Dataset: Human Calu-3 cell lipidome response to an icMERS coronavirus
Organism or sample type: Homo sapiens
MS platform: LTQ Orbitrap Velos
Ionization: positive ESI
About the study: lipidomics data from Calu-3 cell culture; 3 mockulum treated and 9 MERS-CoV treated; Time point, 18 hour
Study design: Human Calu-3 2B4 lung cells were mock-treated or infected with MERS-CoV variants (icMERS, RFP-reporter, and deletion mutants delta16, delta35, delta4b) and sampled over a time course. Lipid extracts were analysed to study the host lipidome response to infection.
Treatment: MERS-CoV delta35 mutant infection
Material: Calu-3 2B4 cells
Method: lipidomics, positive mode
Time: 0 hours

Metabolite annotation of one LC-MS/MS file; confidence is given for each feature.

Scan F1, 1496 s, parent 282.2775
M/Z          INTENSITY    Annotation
282.278      1.000        C18H36NO+ (precursor)
247.241      0.232        C18H31+
265.252      0.206        C18H33O+
97.101       0.083        C7H13+
135.117      0.071        C10H15+
111.116      0.065        C8H15+
149.132      0.065        C11H17+
114.091      0.064        C6H12NO+
128.107      0.054        C7H14NO+
109.101      0.050        C8H13+
95.085       0.048        C7H11+
163.148      0.045
156.138      0.045        C9H18NO+
121.101      0.042        C9H13+
142.122      0.038        C8H16NO+
177.163      0.032
123.117      0.032        C9H15+
100.075      0.032        C5H10NO+
ID: [M+H]+ of FA 18:1 amide, C18H35NO; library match, given at the level the spectrum supports. Belongs to fatty acid amide.

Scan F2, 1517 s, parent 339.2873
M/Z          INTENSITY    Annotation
339.289      1.000        C21H39O3+ (precursor)
95.085       0.139        C7H11+
109.101      0.125        C8H13+
265.252      0.119        C18H33O+
121.101      0.105        C9H13+
97.101       0.102        C7H13+
135.117      0.089        C10H15+
247.242      0.069        C18H31+
149.132      0.062        C11H17+
111.116      0.058        C8H15+
123.117      0.050        C9H15+
107.085      0.039        C8H11+
163.148      0.038        C12H19+
151.148      0.029        C11H19+
321.276      0.028        C21H37O2+
93.069       0.026        C7H9+
111.080      0.026        C7H11O+
177.163      0.025        C13H21+
ID: The ion is C21H39O3+. (p = 1.00)

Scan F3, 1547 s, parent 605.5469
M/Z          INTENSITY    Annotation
605.550      1.000        C39H73O4+ (precursor)
95.085       0.611        C7H11+
109.101      0.460        C8H13+
97.101       0.317        C7H13+
265.252      0.244        C18H33O+
135.116      0.242        C10H15+
123.116      0.215        C9H15+
121.101      0.211        C9H13+
111.116      0.158        C8H15+
149.132      0.101        C11H17+
247.240      0.091
93.069       0.085        C7H9+
151.147      0.074        C11H19+
128.953      0.068
107.085      0.061        C8H11+
137.133      0.058        C10H17+
302.013      0.054
165.164      0.052        C12H21+
ID: Ion C39H73O4+, likely [M+H-H2O]+ of C39H74O5; structure open. Class: Glycerolipids. (p = 0.92)

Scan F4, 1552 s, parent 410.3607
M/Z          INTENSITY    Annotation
155.106      1.000        C9H15O2+
410.363      0.628        C25H48NO3+ (precursor)
109.101      0.399        C8H13+
137.096      0.377        C9H13O+
97.101       0.331        C7H13+
111.116      0.311        C8H15+
125.132      0.213        C9H17+
123.117      0.160        C9H15+
95.085       0.158        C7H11+
113.059      0.151        C6H9O2+
179.142      0.129        C12H19O+
378.335      0.114        C24H44NO2+
121.101      0.095        C9H13+
111.080      0.086        C7H11O+
137.132      0.081        C10H17+
161.132      0.081        C12H17+
193.158      0.076        C13H21O+
363.336      0.075
ID: Ion formula probably C25H48NO3+. (p = 0.74)

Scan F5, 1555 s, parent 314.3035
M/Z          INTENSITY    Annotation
314.305      1.000        C19H40NO2+ (precursor)
286.310      0.792        C18H40NO+
296.294      0.680        C19H38NO+
283.262      0.237        C18H35O2+
255.887      0.069
97.101       0.064        C7H13+
110.096      0.041        C7H12N+
268.297      0.039
128.953      0.038
264.267      0.036        C18H34N+
111.116      0.031
152.143      0.029
274.969      0.029
242.282      0.026
124.111      0.024
109.101      0.024
95.085       0.022
228.901      0.021
ID: Ion C19H40NO2+, likely [M+H]+ of C19H39NO2; structure open. (p = 0.78)

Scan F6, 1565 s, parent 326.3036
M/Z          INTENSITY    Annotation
326.305      1.000        C20H40NO2+ (precursor)
308.294      0.109        C20H38NO+
266.989      0.061
164.920      0.025
266.006      0.025
268.299      0.023        C18H38N+
109.101      0.014        C8H13+
95.085       0.013        C7H11+
123.117      0.010        C9H15+
224.979      0.010
280.261      0.010        C18H34NO+
294.278      0.010        C19H36NO+
298.309      0.008        C19H40NO+
ID: The ion is C20H40NO2+. (p = 0.99)

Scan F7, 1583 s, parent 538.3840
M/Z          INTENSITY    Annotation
184.073      1.000        C5H15NO4P+
104.107      0.459        C5H14NO+
538.384      0.256        C27H57NO7P+ (precursor)
255.231      0.176        C16H31O2+
520.374      0.112        C27H55NO6P+
478.865      0.081
419.852      0.075
304.903      0.042
128.953      0.039
234.917      0.027
355.322      0.026
283.049      0.025
258.109      0.024
417.033      0.022
149.044      0.020
ID: LPC 19:0, C27H56NO7P, [M+H]+; lysophosphatidylcholine by its class-specific fragments.

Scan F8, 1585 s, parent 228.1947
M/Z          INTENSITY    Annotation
175.148      1.000        C13H19+
210.185      0.648        C13H24NO+
193.158      0.590        C13H21O+
228.196      0.570        C13H26NO2+ (precursor)
95.085       0.500        C7H11+
109.101      0.486        C8H13+
211.169      0.266        C13H23O2+
97.101       0.184        C7H13+
133.101      0.171        C10H13+
151.148      0.150        C11H19+
119.085      0.125        C9H11+
137.096      0.114
147.117      0.109        C11H15+
149.132      0.088        C11H17+
111.080      0.075        C7H11O+
123.116      0.075        C9H15+
135.116      0.067        C10H15+
151.112      0.065        C10H15O+
ID: The ion is C13H26NO2+. Class: Fatty Acyls. (p = 1.00)

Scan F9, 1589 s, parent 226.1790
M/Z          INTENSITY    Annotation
226.179      1.000        C13H24NO2+ (precursor)
173.132      0.310        C13H17+
208.169      0.243        C13H22NO+
209.153      0.225        C13H21O2+
163.148      0.141        C12H19+
191.143      0.126        C13H19O+
180.174      0.094        C12H22N+
107.085      0.074        C8H11+
95.085       0.073        C7H11+
198.185      0.057        C12H24NO+
181.158      0.047        C12H21O+
131.085      0.045        C10H11+
149.132      0.044        C11H17+
121.101      0.032        C9H13+
167.154      0.030
93.069       0.027        C7H9+
147.117      0.022        C11H15+
111.080      0.020        C7H11O+
ID: The ion is C13H24NO2+. (p = 1.00)

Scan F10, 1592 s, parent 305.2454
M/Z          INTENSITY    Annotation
305.246      1.000        C20H33O2+ (precursor)
175.111      0.377        C12H15O+
135.080      0.281        C9H11O+
151.075      0.237        C9H11O2+
165.091      0.192        C10H13O2+
149.096      0.151        C10H13O+
203.143      0.104        C14H19O+
147.080      0.057        C10H11O+
161.096      0.051        C11H13O+
179.106      0.049        C11H15O2+
287.236      0.038        C20H31O+
109.101      0.033        C8H13+
189.127      0.031        C13H17O+
164.920      0.028
165.163      0.027        C12H21+
177.127      0.026        C12H17O+
163.111      0.026        C11H15O+
111.116      0.025        C8H15+
ID: The ion is C20H33O2+. (p = 1.00)

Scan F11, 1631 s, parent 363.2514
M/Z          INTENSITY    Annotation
149.023      1.000        C8H5O3+
135.052      0.083
109.049      0.074        C3H9O4+
246.218      0.042
109.101      0.029
123.116      0.029
95.085       0.022
345.312      0.021
307.104      0.021
ID: Ion C22H35O4+, likely [M+H]+ of C22H34O4; structure open. Class: Benzene and substituted derivatives. (p = 0.95).
Possible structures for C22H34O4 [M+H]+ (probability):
Diheptyl phthalate, CCCCCCCOC(=O)c1ccccc1C(=O)OCCCCCCC, p=9%
2-tetradecoxycarbonylbenzoic acid, CCCCCCCCCCCCCCOC(=O)c1ccccc1C(=O)O, p=5%
Diisoheptyl phthalate, CC(C)CCCCOC(=O)c1ccccc1C(=O)OCCCCC(C)C, p=4%
not listed, p=82%

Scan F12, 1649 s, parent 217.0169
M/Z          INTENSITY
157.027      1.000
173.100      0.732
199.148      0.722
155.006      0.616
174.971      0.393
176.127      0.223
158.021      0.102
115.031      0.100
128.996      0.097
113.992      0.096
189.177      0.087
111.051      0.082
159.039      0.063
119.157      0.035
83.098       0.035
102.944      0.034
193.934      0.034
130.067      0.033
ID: No annotation.

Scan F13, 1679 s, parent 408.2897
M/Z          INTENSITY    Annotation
136.042      1.000        C4H10NO2S+
149.132      0.470        C11H17+
109.101      0.365        C8H13+
95.085       0.363        C7H11+
121.101      0.334        C9H13+
123.116      0.324        C9H15+
135.116      0.302        C10H15+
107.085      0.191        C8H11+
137.132      0.173        C10H17+
163.148      0.154        C12H19+
408.289      0.134        C24H42NO2S+ (precursor)
119.016      0.134        C4H7O2S+
191.179      0.102        C14H23+
93.069       0.092        C7H9+
273.256      0.092        C20H33+
177.163      0.089        C13H21+
161.132      0.088        C12H17+
203.179      0.081        C15H23+
ID: Ion C24H42NO2S+, likely [M+H]+ of C24H41NO2S; structure open. Class: Prenol lipids. (p = 0.95).
Possible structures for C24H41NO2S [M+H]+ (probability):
COC(=O)C(N)CSCC=C(C)CCC=C(C)CCC=C(C)CCC=C(C)C, p=33%
COC(=O)C(CS)NCC=C(C)CCC=C(C)CCC=C(C)CCC=C(C)C, p=5%
COC(=O)C(N)CSC(C=C(C)CCC=C(C)C)CC=C(C)CCC=C(C)C, p=3%
not listed, p=59%

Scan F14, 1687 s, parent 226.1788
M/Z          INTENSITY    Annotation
226.179      1.000        C13H24NO2+ (precursor)
173.132      0.489        C13H17+
208.169      0.390        C13H22NO+
163.148      0.309        C12H19+
180.174      0.268        C12H22N+
209.153      0.260        C13H21O2+
107.085      0.173        C8H11+
191.143      0.164        C13H19O+
95.085       0.161        C7H11+
198.185      0.120        C12H24NO+
181.158      0.098        C12H21O+
131.085      0.093        C10H11+
167.154      0.092
149.132      0.083        C11H17+
121.101      0.082        C9H13+
93.069       0.068        C7H9+
147.116      0.050        C11H15+
111.080      0.050        C7H11O+
ID: The ion is C13H24NO2+. (p = 1.00)

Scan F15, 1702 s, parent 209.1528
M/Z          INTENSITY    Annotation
209.153      1.000        C13H21O2+ (precursor)
191.143      0.118        C13H19O+
173.132      0.099        C13H17+
95.085       0.083        C7H11+
149.132      0.073        C11H17+
163.148      0.057        C12H19+
107.085      0.044        C8H11+
109.101      0.027        C8H13+
147.116      0.021        C11H15+
131.085      0.021        C10H11+
93.070       0.019        C7H9+
97.064       0.018        C6H9O+
135.080      0.018        C9H11O+
135.117      0.018        C10H15+
149.095      0.018        C10H13O+
191.179      0.013
149.107      0.013
191.106      0.013
ID: The ion is C13H21O2+. (p = 1.00)

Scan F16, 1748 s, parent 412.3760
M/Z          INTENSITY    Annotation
380.351      1.000        C24H46NO2+
394.366      0.588        C25H48NO2+
412.379      0.460        C25H50NO3+ (precursor)
109.101      0.407        C8H13+
97.101       0.394        C7H13+
111.116      0.385        C8H15+
352.355      0.377        C23H46NO+
153.127      0.339        C10H17O+
111.080      0.334        C7H11O+
123.117      0.309        C9H15+
95.085       0.303        C7H11+
163.147      0.276        C12H19+
139.111      0.258        C9H15O+
167.142      0.220        C11H19O+
181.158      0.208        C12H21O+
137.133      0.198        C10H17+
156.138      0.192        C9H18NO+
177.163      0.180        C13H21+
ID: Ion C25H50NO3+, likely [M+H]+ of C25H49NO3; structure open. (p = 0.88)

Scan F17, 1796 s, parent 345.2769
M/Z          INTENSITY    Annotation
345.278      1.000        C23H37O2+ (precursor)
201.127      0.192        C14H17O+
289.098      0.022
219.138      0.021        C14H19O2+
149.059      0.018        C9H9O2+
173.096      0.016        C12H13O+
327.268      0.006
177.091      0.005
ID: The ion is C23H37O2+. (p = 0.97)

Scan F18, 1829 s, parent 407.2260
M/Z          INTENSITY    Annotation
136.972      1.000        C3H5O2S2+
111.116      0.869        C8H15+
182.978      0.348        C4H7O4S2+
164.967      0.183        C4H5O3S2+
123.117      0.105        C9H15+
128.954      0.094
109.101      0.082        C8H13+
389.346      0.077
295.106      0.072
346.271      0.067
95.084       0.057        C7H11+
249.099      0.055
97.100       0.052        C7H13+
389.287      0.050
165.123      0.046
376.341      0.045
122.097      0.044
225.277      0.044
ID: Ion C20H39O4S2+, likely [M+H]+ of C20H38O4S2; structure open. (p = 0.94).
Possible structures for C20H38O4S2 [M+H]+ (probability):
CCCCC(CC)COC(=O)CSSCC(=O)OCC(CC)CCCC, p=26%
CC(C)CCCCCOC(=O)CSSCC(=O)OCCCCCC(C)C, p=12%
octyl 2-[(2-octoxy-2-oxoethyl)disulfanyl]acetate, CCCCCCCCOC(=O)CSSCC(=O)OCCCCCCCC, p=6%
not listed, p=56%

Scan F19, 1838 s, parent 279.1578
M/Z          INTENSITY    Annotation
149.023      1.000        C8H5O3+
261.220      0.336
95.085       0.196        C7H11+
168.120      0.152
261.180      0.150
258.097      0.131
163.110      0.129        C11H15O+
196.801      0.118
114.105      0.116
182.804      0.112
202.182      0.112
ID: Ion C16H23O4+, likely [M+H]+ of C16H22O4; structure open. Class: Benzene and substituted derivatives. (p = 0.91).
Possible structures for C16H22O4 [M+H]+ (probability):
Dibutyl phthalate, CCCCOC(=O)c1ccccc1C(=O)OCCCC, p=33%
Diisobutyl phthalate, CC(C)COC(=O)c1ccccc1C(=O)OCC(C)C, p=5%
Octyl hydrogen phthalate, CCCCCCCCOC(=O)c1ccccc1C(=O)O, p=4%
not listed, p=58%

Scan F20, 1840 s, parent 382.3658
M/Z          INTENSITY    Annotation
382.368      1.000        C24H48NO2+ (precursor)
354.372      0.633        C23H48NO+
109.101      0.576        C8H13+
123.116      0.467        C9H15+
350.341      0.443        C23H44NO+
97.101       0.332        C7H13+
151.148      0.285        C11H19+
111.116      0.280        C8H15+
95.085       0.280        C7H11+
137.132      0.225        C10H17+
127.111      0.120        C8H15O+
165.163      0.108        C12H21+
125.132      0.104        C9H17+
340.356      0.096        C22H46NO+
364.354      0.044
193.194      0.042        C14H25+
179.180      0.030        C13H23+
207.211      0.029        C15H27+
ID: The ion is C24H48NO2+. (p = 0.99)

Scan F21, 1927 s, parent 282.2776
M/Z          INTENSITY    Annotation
282.278      1.000        C18H36NO+ (precursor)
247.242      0.319        C18H31+
265.252      0.293        C18H33O+
97.101       0.112        C7H13+
135.117      0.100        C10H15+
149.132      0.098        C11H17+
114.091      0.093        C6H12NO+
111.116      0.083        C8H15+
128.107      0.075        C7H14NO+
95.085       0.070        C7H11+
109.101      0.066        C8H13+
121.101      0.062        C9H13+
163.148      0.060
100.075      0.054        C5H10NO+
142.122      0.050        C8H16NO+
123.117      0.045        C9H15+
177.163      0.044
139.112      0.044        C9H15O+
ID: [M+H]+ of FA 18:1 amide, C18H35NO; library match, given at the level the spectrum supports. Double-bond position and branching are not determined. (fatty acid amide)

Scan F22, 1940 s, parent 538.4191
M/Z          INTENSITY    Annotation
104.107      1.000        C5H14NO+
538.421      0.549        C28H61NO6P+ (precursor)
184.073      0.198        C5H15NO4P+
125.000      0.041        C2H6O4P+
478.864      0.026
419.851      0.025
ID: The ion is C28H61NO6P+. (p = 1.00)

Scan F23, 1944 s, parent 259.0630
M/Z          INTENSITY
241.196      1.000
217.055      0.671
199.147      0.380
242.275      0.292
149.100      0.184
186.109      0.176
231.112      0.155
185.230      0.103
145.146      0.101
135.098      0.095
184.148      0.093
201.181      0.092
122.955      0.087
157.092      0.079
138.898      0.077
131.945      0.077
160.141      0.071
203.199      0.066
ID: Unassigned.

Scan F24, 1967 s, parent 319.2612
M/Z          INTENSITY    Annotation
319.262      1.000        C21H35O2+ (precursor)
287.236      0.250        C20H31O+
245.225      0.148        C18H29+
121.101      0.132        C9H13+
269.226      0.132        C20H29+
203.179      0.112        C15H23+
235.168      0.103        C15H23O2+
191.179      0.097        C14H23+
177.163      0.089        C13H21+
135.116      0.076        C10H15+
259.241      0.065        C19H31+
163.148      0.065        C12H19+
95.085       0.062        C7H11+
189.127      0.058        C13H17O+
249.184      0.056        C16H25O2+
221.153      0.053        C14H21O2+
161.132      0.050        C12H17+
175.111      0.050        C12H15O+
ID: FA 20:4 methyl ester, C21H34O2, [M+H]+ (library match). Compound class: fatty acid ester.

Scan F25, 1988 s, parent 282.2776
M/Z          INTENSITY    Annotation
282.278      1.000        C18H36NO+ (precursor)
247.241      0.260        C18H31+
265.252      0.240        C18H33O+
97.101       0.092        C7H13+
135.116      0.080        C10H15+
149.132      0.079        C11H17+
114.091      0.075        C6H12NO+
111.116      0.072        C8H15+
128.107      0.062        C7H14NO+
95.085       0.059        C7H11+
163.148      0.057
109.101      0.054        C8H13+
121.101      0.051        C9H13+
142.122      0.046        C8H16NO+
100.075      0.040        C5H10NO+
177.163      0.038
111.080      0.037        C7H11O+
156.138      0.036        C9H18NO+
ID: Lipid FA 18:1 amide (C18H35NO, [M+H]+), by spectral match. Double-bond position and branching are not determined. Compound class: fatty acid amide.

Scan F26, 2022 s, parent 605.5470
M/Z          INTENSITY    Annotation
605.550      1.000        C39H73O4+ (precursor)
95.085       0.286        C7H11+
109.101      0.239        C8H13+
135.116      0.187        C10H15+
265.251      0.184        C18H33O+
97.101       0.146        C7H13+
123.116      0.134        C9H15+
121.101      0.114        C9H13+
149.132      0.080        C11H17+
128.954      0.077
111.116      0.075        C8H15+
165.164      0.053        C12H21+
518.328      0.049
504.536      0.046
247.240      0.045        C18H31+
267.266      0.045
198.875      0.034
163.148      0.034        C12H19+
ID: Ion C39H73O4+, likely [M+H-H2O]+ of C39H74O5; structure open. Class: Glycerolipids. (p = 0.91)

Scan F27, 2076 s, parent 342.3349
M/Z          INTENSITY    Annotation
342.336      1.000        C21H44NO2+ (precursor)
311.293      0.598        C20H39O2+
270.315      0.121        C18H40N+
324.325      0.109        C21H42NO+
324.359      0.063
296.331      0.054        C20H42N+
292.299      0.046        C20H38N+
268.299      0.028        C18H38N+
97.100       0.019
142.122      0.017
ID: Ion C21H44NO2+, likely [M+H]+ of C21H43NO2; structure open. Class: Fatty Acyls. (p = 0.95)

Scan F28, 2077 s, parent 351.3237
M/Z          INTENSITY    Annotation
137.132      1.000        C10H17+
109.101      0.893        C8H13+
123.116      0.817        C9H15+
351.323      0.692        C23H43O2+ (precursor)
95.085       0.639        C7H11+
183.137      0.624        C11H19O2+
333.314      0.532        C23H41O+
151.148      0.473        C11H19+
179.179      0.405        C13H23+
97.101       0.376        C7H13+
111.116      0.324        C8H15+
165.127      0.314        C11H17O+
165.163      0.296        C12H21+
179.143      0.246        C12H19O+
141.090      0.232        C8H13O2+
315.303      0.231        C23H39+
207.174      0.230        C14H23O+
113.059      0.227        C6H9O2+
ID: The ion is C23H43O2+. (p = 0.98)

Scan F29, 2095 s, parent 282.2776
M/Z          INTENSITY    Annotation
282.278      1.000        C18H36NO+ (precursor)
247.241      0.317        C18H31+
265.252      0.292        C18H33O+
135.116      0.105        C10H15+
97.101       0.101        C7H13+
114.091      0.091        C6H12NO+
149.132      0.089        C11H17+
111.116      0.083        C8H15+
128.107      0.082        C7H14NO+
95.085       0.067        C7H11+
109.101      0.060        C8H13+
163.148      0.059
142.122      0.057        C8H16NO+
121.101      0.057        C9H13+
100.075      0.047        C5H10NO+
123.117      0.042        C9H15+
139.112      0.041        C9H15O+
177.163      0.041
ID: FA 18:1 amide, C18H35NO, [M+H]+ (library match). Double-bond position and branching are not determined. Compound class: fatty acid amide.
